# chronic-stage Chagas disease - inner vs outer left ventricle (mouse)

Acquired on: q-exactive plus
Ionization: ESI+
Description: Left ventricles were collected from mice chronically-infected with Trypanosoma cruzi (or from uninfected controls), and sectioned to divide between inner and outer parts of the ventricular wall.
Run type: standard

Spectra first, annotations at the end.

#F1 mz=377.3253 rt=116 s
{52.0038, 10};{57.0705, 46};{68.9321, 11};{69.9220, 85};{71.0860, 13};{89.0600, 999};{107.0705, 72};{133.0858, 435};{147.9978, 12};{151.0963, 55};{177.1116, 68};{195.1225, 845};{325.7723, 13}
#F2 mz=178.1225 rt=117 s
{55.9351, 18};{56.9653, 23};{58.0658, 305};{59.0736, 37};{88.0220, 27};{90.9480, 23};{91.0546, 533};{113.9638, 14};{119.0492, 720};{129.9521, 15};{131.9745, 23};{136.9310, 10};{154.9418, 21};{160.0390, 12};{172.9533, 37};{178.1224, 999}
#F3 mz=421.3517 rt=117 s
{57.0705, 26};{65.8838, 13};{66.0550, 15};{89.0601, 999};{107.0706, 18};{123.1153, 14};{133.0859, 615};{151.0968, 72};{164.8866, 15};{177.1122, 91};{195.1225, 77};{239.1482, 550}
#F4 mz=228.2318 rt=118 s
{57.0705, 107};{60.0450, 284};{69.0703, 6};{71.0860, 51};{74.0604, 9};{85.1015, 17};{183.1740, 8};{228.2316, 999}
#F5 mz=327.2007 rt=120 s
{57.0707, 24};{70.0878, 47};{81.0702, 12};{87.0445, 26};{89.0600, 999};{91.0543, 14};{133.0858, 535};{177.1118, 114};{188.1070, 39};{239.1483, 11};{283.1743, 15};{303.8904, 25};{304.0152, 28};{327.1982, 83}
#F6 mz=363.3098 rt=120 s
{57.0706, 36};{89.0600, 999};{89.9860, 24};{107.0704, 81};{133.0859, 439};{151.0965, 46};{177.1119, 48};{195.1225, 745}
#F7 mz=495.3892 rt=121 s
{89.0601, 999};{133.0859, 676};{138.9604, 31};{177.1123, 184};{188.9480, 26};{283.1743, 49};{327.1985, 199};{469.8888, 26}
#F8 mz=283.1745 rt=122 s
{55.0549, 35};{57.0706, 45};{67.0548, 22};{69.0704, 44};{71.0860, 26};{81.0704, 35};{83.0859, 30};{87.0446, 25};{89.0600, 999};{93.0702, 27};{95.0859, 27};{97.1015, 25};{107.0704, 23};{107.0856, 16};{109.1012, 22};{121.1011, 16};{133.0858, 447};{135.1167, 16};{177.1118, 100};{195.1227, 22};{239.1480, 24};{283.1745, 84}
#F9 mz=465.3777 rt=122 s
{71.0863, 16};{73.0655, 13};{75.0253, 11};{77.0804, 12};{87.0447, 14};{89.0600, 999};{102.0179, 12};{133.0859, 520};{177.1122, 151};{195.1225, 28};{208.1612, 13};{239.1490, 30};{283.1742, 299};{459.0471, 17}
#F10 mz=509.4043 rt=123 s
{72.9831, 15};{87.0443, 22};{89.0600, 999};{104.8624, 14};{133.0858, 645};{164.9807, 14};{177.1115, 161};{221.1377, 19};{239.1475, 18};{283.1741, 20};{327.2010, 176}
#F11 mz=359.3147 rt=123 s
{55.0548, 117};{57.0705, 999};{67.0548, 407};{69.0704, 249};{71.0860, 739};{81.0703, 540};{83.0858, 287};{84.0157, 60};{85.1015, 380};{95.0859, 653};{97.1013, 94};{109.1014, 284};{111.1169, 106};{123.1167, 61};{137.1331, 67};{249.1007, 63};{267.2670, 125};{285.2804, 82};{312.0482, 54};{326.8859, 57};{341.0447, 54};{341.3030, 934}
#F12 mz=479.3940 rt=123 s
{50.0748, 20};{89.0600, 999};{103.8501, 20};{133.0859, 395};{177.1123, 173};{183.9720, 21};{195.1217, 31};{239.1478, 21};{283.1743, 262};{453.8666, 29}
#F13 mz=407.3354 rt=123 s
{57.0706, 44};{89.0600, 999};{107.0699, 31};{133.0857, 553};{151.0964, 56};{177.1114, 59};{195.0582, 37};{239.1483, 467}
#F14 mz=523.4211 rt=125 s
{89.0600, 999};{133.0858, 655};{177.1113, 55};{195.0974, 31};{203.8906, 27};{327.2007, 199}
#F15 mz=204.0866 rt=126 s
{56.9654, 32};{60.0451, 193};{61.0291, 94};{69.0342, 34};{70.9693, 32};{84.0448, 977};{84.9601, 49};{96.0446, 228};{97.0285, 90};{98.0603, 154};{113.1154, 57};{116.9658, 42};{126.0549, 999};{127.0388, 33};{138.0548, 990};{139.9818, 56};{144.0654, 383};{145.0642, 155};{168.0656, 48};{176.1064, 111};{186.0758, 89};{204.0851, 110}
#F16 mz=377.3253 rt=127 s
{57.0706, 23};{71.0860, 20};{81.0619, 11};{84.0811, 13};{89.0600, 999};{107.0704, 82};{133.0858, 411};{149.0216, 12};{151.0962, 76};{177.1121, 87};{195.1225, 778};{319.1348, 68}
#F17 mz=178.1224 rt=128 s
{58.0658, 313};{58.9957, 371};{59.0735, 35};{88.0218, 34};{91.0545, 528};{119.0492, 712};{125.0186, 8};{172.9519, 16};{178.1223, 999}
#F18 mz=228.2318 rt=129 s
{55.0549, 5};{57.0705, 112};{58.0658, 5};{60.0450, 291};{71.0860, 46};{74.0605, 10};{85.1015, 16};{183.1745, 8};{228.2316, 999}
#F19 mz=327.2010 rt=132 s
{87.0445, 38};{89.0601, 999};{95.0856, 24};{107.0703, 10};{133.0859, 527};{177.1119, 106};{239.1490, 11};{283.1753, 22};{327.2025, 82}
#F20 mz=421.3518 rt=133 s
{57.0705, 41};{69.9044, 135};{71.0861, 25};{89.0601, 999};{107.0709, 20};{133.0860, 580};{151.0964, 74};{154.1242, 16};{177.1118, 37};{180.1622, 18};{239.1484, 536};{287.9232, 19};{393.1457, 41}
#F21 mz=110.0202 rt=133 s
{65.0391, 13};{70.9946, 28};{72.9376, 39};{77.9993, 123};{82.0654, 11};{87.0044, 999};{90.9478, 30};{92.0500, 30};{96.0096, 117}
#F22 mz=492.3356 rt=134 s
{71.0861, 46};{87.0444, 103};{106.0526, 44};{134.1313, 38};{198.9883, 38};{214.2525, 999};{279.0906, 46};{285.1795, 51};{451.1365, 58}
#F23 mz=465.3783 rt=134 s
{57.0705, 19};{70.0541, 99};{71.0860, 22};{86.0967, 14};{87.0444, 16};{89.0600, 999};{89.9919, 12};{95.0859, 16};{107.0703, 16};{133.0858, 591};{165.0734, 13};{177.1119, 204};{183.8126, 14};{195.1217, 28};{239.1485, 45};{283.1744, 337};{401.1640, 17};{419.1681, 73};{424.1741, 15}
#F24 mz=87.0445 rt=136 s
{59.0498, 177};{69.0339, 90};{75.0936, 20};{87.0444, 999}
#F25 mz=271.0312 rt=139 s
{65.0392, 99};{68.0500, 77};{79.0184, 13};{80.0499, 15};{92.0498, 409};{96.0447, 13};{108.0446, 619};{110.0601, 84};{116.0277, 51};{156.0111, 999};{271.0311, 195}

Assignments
F1 (377.3253): C21H45O5+; most likely C21H44O5 as [M+H]+. No structure assigned. Class: Organooxygen compounds.
Peak formulas, by exact mass: 195.1225: C8H19O5+; 151.0963: C6H15O4+; 107.0705: C4H11O3+; 57.0705: C4H9+
Candidates for C21H44O5 [M+H]+, with the chance of each: 0.46 2-[2-[2-(2-tridecoxyethoxy)ethoxy]ethoxy]ethanol, CCCCCCCCCCCCCOCCOCCOCCOCCO; 0.03 2-[2-[2-[2-(11-methyldodecoxy)ethoxy]ethoxy]ethoxy]ethanol, CC(C)CCCCCCCCCCOCCOCCOCCOCCO; 0.51 none of these
F2 (178.1225): Composition C11H16NO+; not identified further.
Peak formulas, by exact mass: 178.1224: C11H16NO+ (precursor); 119.0492: C8H7O+ (C3H9N lost); 91.0546: C7H7+ (C4H9NO lost); 58.0658: C3H8N+
Candidates for C11H16NO [M]+, with the chance of each: 0.28 (3-formylphenyl)methyl-trimethylazanium, C[N+](C)(C)Cc1cccc(C=O)c1; 0.27 (2-formylphenyl)methyl-trimethylazanium, C[N+](C)(C)Cc1ccccc1C=O; 0.16 trimethyl(phenacyl)azanium, C[N+](C)(C)CC(=O)c1ccccc1; 0.04 (4-formylphenyl)methyl-trimethylazanium, C[N+](C)(C)Cc1ccc(C=O)cc1; 0.25 none of these
F3 (421.3517): C23H49O6+; most likely C23H48O6 as [M+H]+. No structure assigned. Class: Organooxygen compounds.
Peak formulas, by exact mass: 195.1225: C8H19O5+; 151.0968: C6H15O4+
Candidates for C23H48O6 [M+H]+, with the chance of each: 0.16 2-[2-[2-[2-(2-tridecoxyethoxy)ethoxy]ethoxy]ethoxy]ethanol, CCCCCCCCCCCCCOCCOCCOCCOCCOCCO; 0.08 CCCCCCCCCCCC(C)OCCOCCOCCOCCOCCO (in silico); 0.76 none of these
F4 (228.2318): C14H30NO+; most likely C14H29NO as [M+H]+. No structure assigned.
Peak formulas, by exact mass: 228.2316: C14H30NO+ (precursor); 85.1015: C6H13+; 71.0860: C5H11+; 60.0450: C2H6NO+; 57.0705: C4H9+
Candidates for C14H29NO [M+H]+, with the chance of each: 0.32 N-dodecylacetamide, CCCCCCCCCCCCNC(C)=O; 0.68 none of these
F5 (327.2007): heptaethylene glycol, OCCOCCOCCOCCOCCOCCOCCO or a close isomer (C14H30O8, [M+H]+). Class: Organooxygen compounds.
Peak formulas, by exact mass: 327.1982: C14H31O8+ (precursor); 177.1118: C8H17O4+; 133.0858: C6H13O3+; 89.0600: C4H9O2+
Candidates for C14H30O8 [M+H]+, with the chance of each: 0.49 heptaethylene glycol, OCCOCCOCCOCCOCCOCCOCCO; 0.51 none of these
F6 (363.3098): C20H43O5+; most likely C20H42O5 as [M+H]+. No structure assigned. Class: Organooxygen compounds.
Peak formulas, by exact mass: 195.1225: C8H19O5+; 151.0965: C6H15O4+; 107.0704: C4H11O3+
Candidates for C20H42O5 [M+H]+, with the chance of each: 0.30 3,6,9,12-Tetraoxatetracosan-1-ol, CCCCCCCCCCCCOCCOCCOCCOCCO; 0.08 2-[2-[2-(2-dodecan-2-yloxyethoxy)ethoxy]ethoxy]ethanol, CCCCCCCCCCC(C)OCCOCCOCCOCCO; 0.62 none of these
F7 (495.3892): C26H55O8+; most likely C26H54O8 as [M+H]+. No structure assigned. Class: Organooxygen compounds.
Peak formulas, by exact mass: 177.1123: C8H17O4+; 133.0859: C6H13O3+; 89.0601: C4H9O2+
Candidates for C26H54O8 [M+H]+, with the chance of each: 0.37 Dodecylheptaglycol, CCCCCCCCCCCCOCCOCCOCCOCCOCCOCCOCCO; 0.04 CCCCCCCC(CCCC)OCCOCCOCCOCCOCCOCCOCCO; 0.03 CCCCCCCCCCC(C)OCCOCCOCCOCCOCCOCCOCCO (in silico); 0.56 none of these
F8 (283.1745): Level 2: Hexaethylene glycol | C12H26O7 | [M+H]+ | C(COCCOCCO)OCCOCCOCCO May be an in-source fragment of F9.
Peak formulas, by exact mass: 283.1745: C12H27O7+ (precursor); 195.1227: C8H19O5+ (C4H8O2 lost); 177.1118: C8H17O4+; 133.0858: C6H13O3+; 89.0600: C4H9O2+; 87.0446: C4H7O2+
F9 (465.3777): C25H53O7+; most likely C25H52O7 as [M+H]+. No structure assigned. Class: Organooxygen compounds.
Candidates for C25H52O7 [M+H]+, with the chance of each: 0.18 CCCCCCCCCCCCCOCCOCCOCCOCCOCCOCCO; 0.09 CCCCCCCCCCCC(C)OCCOCCOCCOCCOCCOCCO (in silico); 0.73 none of these
F10 (509.4043): C27H57O8+; most likely C27H56O8 as [M+H]+. No structure assigned. Class: Organooxygen compounds.
Peak formulas, by exact mass: 327.2010: C14H31O8+
Candidates for C27H56O8 [M+H]+, with the chance of each: 0.17 CCCCCCCCCCCCCOCCOCCOCCOCCOCCOCCOCCO; 0.08 CCCCCCCCCCCC(C)OCCOCCOCCOCCOCCOCCOCCO (in silico); 0.04 CC(C)CCCCCCCCCCOCCOCCOCCOCCOCCOCCOCCO; 0.71 none of these
F11 (359.3147): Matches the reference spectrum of MG 18:0: C21H42O4, ion [M+H]+. Branching and the place of the chain on the backbone are not determined.
Peak formulas, by exact mass: 137.1331: C10H17+; 123.1167: C9H15+; 111.1169: C8H15+; 109.1014: C8H13+; 97.1013: C7H13+; 95.0859: C7H11+; 85.1015: C6H13+; 83.0858: C6H11+; 81.0703: C6H9+; 71.0860: C5H11+; 69.0704: C5H9+; 67.0548: C5H7+; 57.0705: C4H9+; 55.0548: C4H7+
F12 (479.3940): C26H55O7+; most likely C26H54O7 as [M+H]+. No structure assigned. Class: Organooxygen compounds.
Candidates for C26H54O7 [M+H]+, with the chance of each: 0.29 3,6,9,12,15,18-Hexaoxadotriacontan-1-ol, CCCCCCCCCCCCCCOCCOCCOCCOCCOCCOCCO; 0.05 CCCCCCCCCCCCC(C)OCCOCCOCCOCCOCCOCCO (in silico); 0.66 none of these
F13 (407.3354): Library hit: Laureth-5; C22H46O6; [M+H]+; C(CCCCCCC)CCCCOCCOCCOCCOCCOCCO. Chain, branch and double-bond positions are not determined.
Peak formulas, by exact mass: 239.1483: C10H23O6+; 151.0964: C6H15O4+; 57.0706: C4H9+
F14 (523.4211): C28H59O8+; most likely C28H58O8 as [M+H]+. No structure assigned.
Peak formulas, by exact mass: 327.2007: C14H31O8+
Candidates for C28H58O8 [M+H]+, with the chance of each: 0.30 CCCCCCCCCCCCCCOCCOCCOCCOCCOCCOCCOCCO; 0.70 none of these
F15 (204.0866): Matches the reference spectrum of N-acetylglucosamine. Formula C8H15NO6, ion [M+H-H2O]+, structure CC(O)=NC1C(O)OC(CO)C(O)C1O. The spectrum does not separate it from N-Acetyl-D-Mannosamine (CC(=O)NC(C=O)C(O)C(O)C(O)CO).
Peak formulas, by exact mass: 204.0851: C8H14NO5+ (precursor); 186.0758: C8H12NO4+ (H2O lost); 168.0656: C8H10NO3+ (2 H2O lost); 144.0654: C6H10NO3+ (C2H4O2 lost); 138.0548: C7H8NO2+ (CH6O3 lost); 127.0388: C6H7O3+ (C2H7NO2 lost); 126.0549: C6H8NO2+ (C2H6O3 lost); 98.0603: C5H8NO+; 97.0285: C5H5O2+; 96.0446: C5H6NO+; 84.0448: C4H6NO+; 61.0291: C2H5O2+; 60.0451: C2H6NO+
F16 (377.3253): C21H45O5+; most likely C21H44O5 as [M+H]+. No structure assigned. Class: Organooxygen compounds.
Peak formulas, by exact mass: 195.1225: C8H19O5+; 151.0962: C6H15O4+; 107.0704: C4H11O3+
Candidates for C21H44O5 [M+H]+, with the chance of each: 0.46 2-[2-[2-(2-tridecoxyethoxy)ethoxy]ethoxy]ethanol, CCCCCCCCCCCCCOCCOCCOCCOCCO; 0.03 2-[2-[2-[2-(11-methyldodecoxy)ethoxy]ethoxy]ethoxy]ethanol, CC(C)CCCCCCCCCCOCCOCCOCCOCCO; 0.51 none of these
F17 (178.1224): Composition C11H16NO+; not identified further.
Peak formulas, by exact mass: 178.1223: C11H16NO+ (precursor); 119.0492: C8H7O+ (C3H9N lost); 91.0545: C7H7+ (C4H9NO lost); 58.0658: C3H8N+
Candidates for C11H16NO [M]+, with the chance of each: 0.28 (3-formylphenyl)methyl-trimethylazanium, C[N+](C)(C)Cc1cccc(C=O)c1; 0.27 (2-formylphenyl)methyl-trimethylazanium, C[N+](C)(C)Cc1ccccc1C=O; 0.16 trimethyl(phenacyl)azanium, C[N+](C)(C)CC(=O)c1ccccc1; 0.04 (4-formylphenyl)methyl-trimethylazanium, C[N+](C)(C)Cc1ccc(C=O)cc1; 0.25 none of these
F18 (228.2318): C14H30NO+; most likely C14H29NO as [M+H]+. No structure assigned.
Peak formulas, by exact mass: 228.2316: C14H30NO+ (precursor); 85.1015: C6H13+; 71.0860: C5H11+; 60.0450: C2H6NO+; 57.0705: C4H9+
Candidates for C14H29NO [M+H]+, with the chance of each: 0.32 N-dodecylacetamide, CCCCCCCCCCCCNC(C)=O; 0.68 none of these
F19 (327.2010): Composition C14H31O8+; not identified further. Class: Organooxygen compounds. May be an in-source fragment.
Peak formulas, by exact mass: 327.2025: C14H31O8+ (precursor); 177.1119: C8H17O4+; 133.0859: C6H13O3+; 89.0601: C4H9O2+
F20 (421.3518): C23H49O6+; most likely C23H48O6 as [M+H]+. No structure assigned.
Peak formulas, by exact mass: 239.1484: C10H23O6+; 151.0964: C6H15O4+; 57.0705: C4H9+
Candidates for C23H48O6 [M+H]+, with the chance of each: 0.16 2-[2-[2-[2-(2-tridecoxyethoxy)ethoxy]ethoxy]ethoxy]ethanol, CCCCCCCCCCCCCOCCOCCOCCOCCOCCO; 0.08 CCCCCCCCCCCC(C)OCCOCCOCCOCCOCCO (in silico); 0.76 none of these
F21 (110.0202): No confident match or formula.
F22 (492.3356): No annotation.
F23 (465.3783): C25H53O7+; most likely C25H52O7 as [M+H]+. No structure assigned. Class: Organooxygen compounds.
Peak formulas, by exact mass: 283.1744: C12H27O7+; 239.1485: C10H23O6+
Candidates for C25H52O7 [M+H]+, with the chance of each: 0.18 CCCCCCCCCCCCCOCCOCCOCCOCCOCCOCCO; 0.09 CCCCCCCCCCCC(C)OCCOCCOCCOCCOCCOCCO (in silico); 0.73 none of these
F24 (87.0445): Composition C4H7O2+; not identified further.
Peak formulas, by exact mass: 87.0444: C4H7O2+ (precursor); 69.0339: C4H5O+ (H2O lost); 59.0498: C3H7O+ (CO lost)
Candidates for C4H6O2 [M+H]+, with the chance of each: 0.14 1,4-Butynediol, OCC#CCO; 0.06 CC(O)=CC=O; 0.05 3,3-dimethyloxiran-2-one, CC1(C)OC1=O; 0.75 none of these
F25 (271.0312): sulfamethizole, C9H10N4O2S2, [M+H]+, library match (level 2). SMILES Cc1nnc(NS(=O)(=O)c2ccc(N)cc2)s1. Compound class: Benzenoids > Benzene and substituted derivatives.
Peak formulas, by exact mass: 271.0311: C9H11N4O2S2+ (precursor); 156.0111: C6H6NO2S+; 116.0277: C3H6N3S+; 110.0601: C6H8NO+; 108.0446: C6H6NO+; 92.0498: C6H6N+; 68.0500: C4H6N+; 65.0392: C5H5+
